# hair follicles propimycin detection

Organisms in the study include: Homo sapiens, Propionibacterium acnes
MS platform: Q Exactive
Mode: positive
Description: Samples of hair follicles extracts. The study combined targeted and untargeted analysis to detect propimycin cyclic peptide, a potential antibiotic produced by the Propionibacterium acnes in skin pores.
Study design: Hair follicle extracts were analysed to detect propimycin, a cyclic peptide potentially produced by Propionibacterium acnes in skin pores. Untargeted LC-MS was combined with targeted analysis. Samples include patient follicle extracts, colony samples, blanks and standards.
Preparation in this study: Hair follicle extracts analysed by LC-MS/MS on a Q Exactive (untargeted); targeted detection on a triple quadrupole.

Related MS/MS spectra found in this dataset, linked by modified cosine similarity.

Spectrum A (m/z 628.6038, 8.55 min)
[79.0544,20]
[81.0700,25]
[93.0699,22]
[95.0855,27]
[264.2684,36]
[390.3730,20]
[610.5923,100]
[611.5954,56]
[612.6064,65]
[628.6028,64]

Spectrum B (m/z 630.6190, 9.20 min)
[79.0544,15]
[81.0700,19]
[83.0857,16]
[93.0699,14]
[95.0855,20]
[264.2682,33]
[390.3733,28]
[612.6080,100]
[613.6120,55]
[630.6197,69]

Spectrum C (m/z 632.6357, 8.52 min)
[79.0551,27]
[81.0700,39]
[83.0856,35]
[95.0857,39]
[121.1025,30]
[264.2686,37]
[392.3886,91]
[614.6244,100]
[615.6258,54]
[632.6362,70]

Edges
B - A: 2.0152 (+H2)
C - B: 2.0167 (+H2)

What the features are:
A: Head-group and chain ions give ceramide: Cer 18:1;O2/24:2, C42H79NO3, [M+H-H2O]+. Double-bond positions are not determined.
B: ceramide; Cer 18:1;O2/24:1; C42H81NO3; [M+H-H2O]+.
C: ceramide; Cer 18:1;O2/24:0; C42H83NO3; [M+H-H2O]+.
